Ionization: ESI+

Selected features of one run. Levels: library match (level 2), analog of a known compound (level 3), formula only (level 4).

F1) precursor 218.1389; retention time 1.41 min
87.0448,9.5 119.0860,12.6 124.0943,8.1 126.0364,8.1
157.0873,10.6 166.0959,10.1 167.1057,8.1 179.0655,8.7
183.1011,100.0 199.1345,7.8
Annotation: Ion formula C10H20NO4+; adduct and structure open. (p = 0.98).
Peak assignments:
87.0448: C4H7O2+
119.0860: C9H11+ (CH9NO4 lost)
183.1011: C10H15O3+ (H2O + NH3 lost)

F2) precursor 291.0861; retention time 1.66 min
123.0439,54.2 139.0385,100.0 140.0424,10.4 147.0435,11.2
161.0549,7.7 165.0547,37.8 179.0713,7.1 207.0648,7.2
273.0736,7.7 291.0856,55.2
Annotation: Formula C15H14O6, ion [M+H]+. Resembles epicatechin (Oc1cc(O)c2c(c1)OC(c1ccc(O)c(O)c1)C(O)C2) but not peak for peak; possibly an isomer. Alternative with the same formula: 3`,4,4`,5,7-Pentahydroxyflavan (Oc1cc(O)c2c(c1)OC(c1ccc(O)c(O)c1)CC2O). Class: Phenylpropanoids and polyketides > Flavonoids.
Peak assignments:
123.0439: C7H7O2+
139.0385: C7H7O3+
147.0435: C9H7O2+
165.0547: C9H9O3+
207.0648: C11H11O4+ (C4H4O2 lost)
291.0856: precursor

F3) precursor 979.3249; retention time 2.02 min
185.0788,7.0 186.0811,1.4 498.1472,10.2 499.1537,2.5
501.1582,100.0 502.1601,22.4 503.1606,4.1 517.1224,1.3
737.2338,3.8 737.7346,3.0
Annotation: Ion formula C40H60NaO26+; adduct and structure open. (p = 0.97).
Peak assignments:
185.0788: C7H14NaO4+

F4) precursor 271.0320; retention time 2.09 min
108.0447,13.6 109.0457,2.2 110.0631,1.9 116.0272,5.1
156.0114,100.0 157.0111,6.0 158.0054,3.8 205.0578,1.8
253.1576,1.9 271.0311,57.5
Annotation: sulfamethizole, C9H10N4O2S2, [M+H]+, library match (level 2). SMILES Cc1nnc(NS(=O)(=O)c2ccc(N)cc2)s1. Belongs to Benzene and substituted derivatives.
Peak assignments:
108.0447: C6H6NO+
116.0272: C3H6N3S+
156.0114: C6H6NO2S+ (*S(=O)(=O)c1ccc(N)cc1)
271.0311: precursor

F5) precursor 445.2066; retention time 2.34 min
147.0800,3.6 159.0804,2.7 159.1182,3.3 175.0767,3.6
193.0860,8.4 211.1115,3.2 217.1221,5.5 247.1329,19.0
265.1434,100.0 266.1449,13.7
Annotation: [M+H]+ of C21H32O10; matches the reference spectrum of C1OC2(C)CC(OC3OC(CO)C(O)C(O)C3O)CC1(C)C2(O)C=CC(C)=CC(=O)O. Regioisomers cannot be ruled out by MS2. (Lipids and lipid-like molecules > Prenol lipids).
Peak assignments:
147.0800: C10H11O+
159.0804: C11H11O+
193.0860: C11H13O3+
211.1115: C15H15O+
217.1221: C14H17O2+
247.1329: C15H19O3+
265.1434: C15H21O4+

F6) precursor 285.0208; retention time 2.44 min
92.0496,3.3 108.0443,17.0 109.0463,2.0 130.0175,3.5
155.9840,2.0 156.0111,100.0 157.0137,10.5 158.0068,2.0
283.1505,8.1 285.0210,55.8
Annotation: Best structure, with high confidence: Sulfachloropyridazine, Nc1ccc(S(=O)(=O)Nc2ccc(Cl)nn2)cc1 (C10H9ClN4O2S, [M+H]+). Likely class: Benzene and substituted derivatives. (p = 0.90).
Peak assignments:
108.0443: C6H6NO+
156.0111: C6H6NO2S+ (*S(=O)(=O)c1ccc(N)cc1)
285.0210: precursor
Chance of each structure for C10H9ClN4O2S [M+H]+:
Sulfachloropyridazine, Nc1ccc(S(=O)(=O)Nc2ccc(Cl)nn2)cc1 (90%)
Sulfaclozine, Nc1ccc(S(=O)(=O)Nc2cncc(Cl)n2)cc1 (4%)
something else (6%)

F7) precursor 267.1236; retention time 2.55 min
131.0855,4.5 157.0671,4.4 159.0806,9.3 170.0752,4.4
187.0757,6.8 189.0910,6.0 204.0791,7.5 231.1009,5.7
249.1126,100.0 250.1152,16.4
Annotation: C14H19O5+; most likely C14H18O5 as [M+H]+. No structure assigned. (p = 0.92).
Peak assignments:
131.0855: C10H11+
159.0806: C11H11O+
187.0757: C12H11O2+ (C2H8O3 lost)
189.0910: C12H13O2+ (C2H6O3 lost)
231.1009: C14H15O3+ (2 H2O lost)
249.1126: C14H17O4+ (H2O lost)

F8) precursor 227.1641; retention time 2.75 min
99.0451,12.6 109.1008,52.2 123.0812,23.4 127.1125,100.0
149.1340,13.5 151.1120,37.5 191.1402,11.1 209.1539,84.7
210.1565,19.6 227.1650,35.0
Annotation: C13H23O3+; most likely C13H22O3 as [M+H]+. No structure assigned. (p = 0.94).
Peak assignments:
109.1008: C8H13+
123.0812: C8H11O+
127.1125: C8H15O+
151.1120: C10H15O+ (C3H8O2 lost)
209.1539: C13H21O2+ (H2O lost)
227.1650: precursor

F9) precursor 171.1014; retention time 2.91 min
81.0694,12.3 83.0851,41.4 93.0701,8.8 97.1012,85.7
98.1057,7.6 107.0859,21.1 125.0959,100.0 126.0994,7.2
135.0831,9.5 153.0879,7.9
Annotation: Ion formula C9H15O3+; adduct and structure open. (p = 1.00).
Peak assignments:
81.0694: C6H9+ (C3H6O3 lost)
83.0851: C6H11+ (C3H4O3 lost)
93.0701: C7H9+ (C2H6O3 lost)
97.1012: C7H13+ (C2H2O3 lost)
107.0859: C8H11+ (CH2O2 + H2O lost)
125.0959: C8H13O+ (CH2O2 lost)

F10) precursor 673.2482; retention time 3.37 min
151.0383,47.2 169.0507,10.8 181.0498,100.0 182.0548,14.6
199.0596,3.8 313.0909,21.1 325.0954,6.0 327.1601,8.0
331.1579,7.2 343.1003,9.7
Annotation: Ion formula C34H41O14+; adduct and structure open. (p = 0.97).
Peak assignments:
151.0383: C8H7O3+
181.0498: C9H9O4+
313.0909: C14H17O8+
331.1579: C12H27O10+
343.1003: C15H19O9+

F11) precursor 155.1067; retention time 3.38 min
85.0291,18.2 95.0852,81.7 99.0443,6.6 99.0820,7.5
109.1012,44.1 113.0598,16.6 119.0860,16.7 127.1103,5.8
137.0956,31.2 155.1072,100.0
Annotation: Ion formula C9H15O2+; adduct and structure open. (p = 1.00).
Peak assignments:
85.0291: C4H5O2+ (C5H10 lost)
95.0852: C7H11+ (C2H4O2 lost)
99.0443: C5H7O2+ (C4H8 lost)
109.1012: C8H13+ (CH2O2 lost)
113.0598: C6H9O2+ (C3H6 lost)
119.0860: C9H11+ (2 H2O lost)
137.0956: C9H13O+ (H2O lost)
155.1072: precursor

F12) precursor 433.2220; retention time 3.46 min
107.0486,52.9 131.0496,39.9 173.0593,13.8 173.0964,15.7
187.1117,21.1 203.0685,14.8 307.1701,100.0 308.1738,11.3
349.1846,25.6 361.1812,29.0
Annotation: C24H33O7+; most likely C24H32O7 as [M+H]+. No structure assigned. (p = 0.97).
Peak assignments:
107.0486: C7H7O+
131.0496: C9H7O+
173.0593: C11H9O2+
173.0964: C12H13O+
187.1117: C13H15O+
307.1701: C21H23O2+

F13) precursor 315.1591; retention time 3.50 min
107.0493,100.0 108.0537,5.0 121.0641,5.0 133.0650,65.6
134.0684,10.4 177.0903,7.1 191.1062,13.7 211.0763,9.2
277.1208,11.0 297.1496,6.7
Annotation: Tentative: Platyphyllonol (C19H22O4, [M+H]+), O=C(CCc1ccc(O)cc1)CC(O)CCc1ccc(O)cc1, or a close isomer. (Phenylpropanoids and polyketides > Diarylheptanoids).
Peak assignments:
107.0493: C7H7O+
121.0641: C8H9O+
133.0650: C9H9O+

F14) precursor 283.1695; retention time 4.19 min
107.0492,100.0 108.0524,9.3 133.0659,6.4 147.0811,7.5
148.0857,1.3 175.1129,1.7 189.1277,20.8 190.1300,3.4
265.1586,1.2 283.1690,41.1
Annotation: Ion formula C19H23O2+; adduct and structure open. (p = 1.00).
Peak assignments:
107.0492: C7H7O+
147.0811: C10H11O+
189.1277: C13H17O+ (C6H6O lost)
283.1690: precursor
Chance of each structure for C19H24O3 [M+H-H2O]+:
Centrolobol, Oc1ccc(CCCCC(O)CCc2ccc(O)cc2)cc1 (10%)
something else (90%)

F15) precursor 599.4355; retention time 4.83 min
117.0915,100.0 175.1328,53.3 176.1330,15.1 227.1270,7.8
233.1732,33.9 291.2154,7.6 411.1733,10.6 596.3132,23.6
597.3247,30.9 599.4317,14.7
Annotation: [M+H]+ of C30H62O11: PPG (10), CC(O)COC(C)COC(C)COC(C)COC(C)COC(C)COC(C)COC(C)COC(C)COC(C)CO, or an isomer much like it. Likely class: Organooxygen compounds. (p = 0.92).
Peak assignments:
117.0915: C6H13O2+
175.1328: C9H19O3+
227.1270: C12H19O4+
291.2154: C15H31O5+
599.4317: precursor
Chance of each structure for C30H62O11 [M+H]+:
PPG (10), CC(O)COC(C)COC(C)COC(C)COC(C)COC(C)COC(C)COC(C)COC(C)COC(C)CO (42%)
CC(O)COC(C)COC(C)COC(C)COC(C)COCC(C)OCC(C)OCC(C)OCC(C)OCC(C)O (13%)
something else (45%)

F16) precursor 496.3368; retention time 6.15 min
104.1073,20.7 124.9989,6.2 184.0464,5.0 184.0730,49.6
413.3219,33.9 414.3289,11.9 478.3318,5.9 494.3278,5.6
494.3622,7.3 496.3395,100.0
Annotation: LPC 16:0, C24H50NO7P, [M+H]+; lysophosphatidylcholine by its class-specific fragments.
Peak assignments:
104.1073: C5H14NO+
124.9989: C2H6O4P+
184.0730: C5H15NO4P+
496.3395: precursor

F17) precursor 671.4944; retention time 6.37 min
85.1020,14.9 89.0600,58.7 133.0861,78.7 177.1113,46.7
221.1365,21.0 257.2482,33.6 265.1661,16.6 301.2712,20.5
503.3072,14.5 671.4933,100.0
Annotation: C34H71O12+; most likely C34H70O12 as [M+H]+. No structure assigned. Likely class: Organooxygen compounds. (p = 0.95).
Peak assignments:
85.1020: C6H13+
89.0600: C4H9O2+
133.0861: C6H13O3+
177.1113: C8H17O4+
257.2482: C16H33O2+
503.3072: C22H47O12+
671.4933: precursor
Chance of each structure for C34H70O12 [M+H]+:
CCCCCCCCCCCCOCCOCCOCCOCCOCCOCCOCCOCCOCCOCCOCCO (45%)
something else (55%)

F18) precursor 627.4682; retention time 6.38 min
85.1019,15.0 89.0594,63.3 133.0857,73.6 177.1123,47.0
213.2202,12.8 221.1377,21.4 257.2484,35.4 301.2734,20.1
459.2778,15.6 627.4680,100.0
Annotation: C32H67O11+; most likely C32H66O11 as [M+H]+. No structure assigned. Likely class: Organooxygen compounds. (p = 0.97).
Peak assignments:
85.1019: C6H13+
89.0594: C4H9O2+
133.0857: C6H13O3+
177.1123: C8H17O4+
213.2202: C14H29O+
221.1377: C10H21O5+
301.2734: C18H37O3+
459.2778: C20H43O11+
627.4680: precursor
Chance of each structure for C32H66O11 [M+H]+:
CCCCCCCCCCCCOCCOCCOCCOCCOCCOCCOCCOCCOCCOCCO (46%)
something else (54%)

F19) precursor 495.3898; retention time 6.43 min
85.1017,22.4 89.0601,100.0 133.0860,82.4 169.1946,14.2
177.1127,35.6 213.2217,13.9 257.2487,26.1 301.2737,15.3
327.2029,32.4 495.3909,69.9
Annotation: C26H55O8+; most likely C26H54O8 as [M+H]+. No structure assigned. Likely class: Organooxygen compounds. (p = 0.98).
Peak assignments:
85.1017: C6H13+
89.0601: C4H9O2+
133.0860: C6H13O3+
169.1946: C12H25+
177.1127: C8H17O4+
213.2217: C14H29O+
301.2737: C18H37O3+
495.3909: precursor
Chance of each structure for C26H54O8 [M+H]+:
Dodecylheptaglycol, CCCCCCCCCCCCOCCOCCOCCOCCOCCOCCOCCO (48%)
something else (52%)

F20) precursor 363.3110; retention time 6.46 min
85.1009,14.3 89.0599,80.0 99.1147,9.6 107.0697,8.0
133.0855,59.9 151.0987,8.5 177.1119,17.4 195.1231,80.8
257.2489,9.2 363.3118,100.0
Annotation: [M+H]+ of C20H42O5. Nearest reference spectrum 3,6,9,12-Tetraoxatetracosan-1-ol, CCCCCCCCCCCCOCCOCCOCCOCCO; the fit is partial, so an isomer is as likely. The spectrum does not place double bonds or branches.
Peak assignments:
195.1231: C8H19O5+
363.3118: precursor

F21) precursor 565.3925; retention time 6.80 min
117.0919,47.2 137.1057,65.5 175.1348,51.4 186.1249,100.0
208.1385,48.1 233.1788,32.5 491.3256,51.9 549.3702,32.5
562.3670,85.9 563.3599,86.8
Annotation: Unassigned.

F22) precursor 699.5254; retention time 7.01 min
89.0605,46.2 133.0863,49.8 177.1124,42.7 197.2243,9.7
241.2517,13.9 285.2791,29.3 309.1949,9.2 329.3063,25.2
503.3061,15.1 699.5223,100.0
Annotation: C36H75O12+; most likely C36H74O12 as [M+H]+. No structure assigned. Likely class: Organooxygen compounds. (p = 0.93).
Peak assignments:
89.0605: C4H9O2+
133.0863: C6H13O3+
177.1124: C8H17O4+
241.2517: C16H33O+
285.2791: C18H37O2+
503.3061: C22H47O12+
699.5223: precursor
Chance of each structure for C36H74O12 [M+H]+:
CCCCCCCCCCCCCCOCCOCCOCCOCCOCCOCCOCCOCCOCCOCCOCCO (47%)
something else (53%)

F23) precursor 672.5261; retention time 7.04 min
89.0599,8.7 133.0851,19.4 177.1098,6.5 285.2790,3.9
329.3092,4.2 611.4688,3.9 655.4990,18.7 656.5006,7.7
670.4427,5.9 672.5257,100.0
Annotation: C34H74NO11+; most likely C34H70O11 as [M+NH4]+. No structure assigned. Likely class: Organooxygen compounds. (p = 0.90).
Peak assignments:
89.0599: C4H9O2+
133.0851: C6H13O3+
285.2790: C18H37O2+
655.4990: C34H71O11+ (NH3 lost)
672.5257: precursor
Chance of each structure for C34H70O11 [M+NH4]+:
CCCCCCCCCCCCCCOCCOCCOCCOCCOCCOCCOCCOCCOCCOCCO (49%)
something else (51%)

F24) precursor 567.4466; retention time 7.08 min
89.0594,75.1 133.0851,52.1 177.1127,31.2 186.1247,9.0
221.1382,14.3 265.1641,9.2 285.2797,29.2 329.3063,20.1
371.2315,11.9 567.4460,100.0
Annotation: C30H63O9+; most likely C30H62O9 as [M+H]+. No structure assigned. Likely class: Organooxygen compounds. (p = 0.93).
Peak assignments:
89.0594: C4H9O2+
133.0851: C6H13O3+
177.1127: C8H17O4+
221.1382: C10H21O5+
265.1641: C12H25O6+
567.4460: precursor
Chance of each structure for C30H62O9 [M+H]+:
CCCCCCCCCCCCCCOCCOCCOCCOCCOCCOCCOCCOCCO (49%)
something else (51%)

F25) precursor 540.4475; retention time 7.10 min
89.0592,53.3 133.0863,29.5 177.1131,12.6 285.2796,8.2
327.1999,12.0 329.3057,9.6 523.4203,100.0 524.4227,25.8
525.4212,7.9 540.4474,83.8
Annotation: C28H62NO8+; most likely C28H58O8 as [M+NH4]+. No structure assigned. Likely class: Organooxygen compounds. (p = 0.91).
Peak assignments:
285.2796: C18H37O2+
327.1999: C14H31O8+
523.4203: C28H59O8+ (NH3 lost)
540.4474: precursor
Chance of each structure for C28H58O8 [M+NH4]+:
CCCCCCCCCCCCCCOCCOCCOCCOCCOCCOCCOCCO (52%)
something else (48%)

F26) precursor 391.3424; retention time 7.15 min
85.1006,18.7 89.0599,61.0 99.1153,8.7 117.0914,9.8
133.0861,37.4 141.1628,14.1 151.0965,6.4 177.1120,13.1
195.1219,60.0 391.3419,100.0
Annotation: Level 3: related to the [M+H]+ ion of 3,6,9,12-Tetraoxatetracosan-1-ol, CCCCCCCCCCCCOCCOCCOCCOCCO, with +C2H4 (+28.0313 Da). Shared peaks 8, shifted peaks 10. Formula C22H46O5, [M+H]+. Treat the relationship as a lead only.
Peak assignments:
85.1006: C6H13+
117.0914: C6H13O2+
141.1628: C10H21+
151.0965: C6H15O4+
195.1219: C8H19O5+
391.3419: precursor

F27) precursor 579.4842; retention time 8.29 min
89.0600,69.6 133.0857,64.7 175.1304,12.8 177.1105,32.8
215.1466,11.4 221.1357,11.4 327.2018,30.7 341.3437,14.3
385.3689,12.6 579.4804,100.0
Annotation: C32H67O8+; most likely C32H66O8 as [M+H]+. No structure assigned. Likely class: Organooxygen compounds. (p = 0.92).
Peak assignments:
327.2018: C14H31O8+
579.4804: precursor
Chance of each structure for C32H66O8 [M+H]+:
CCCCCCCCCCCCCCCCCCOCCOCCOCCOCCOCCOCCOCCO (40%)
something else (60%)
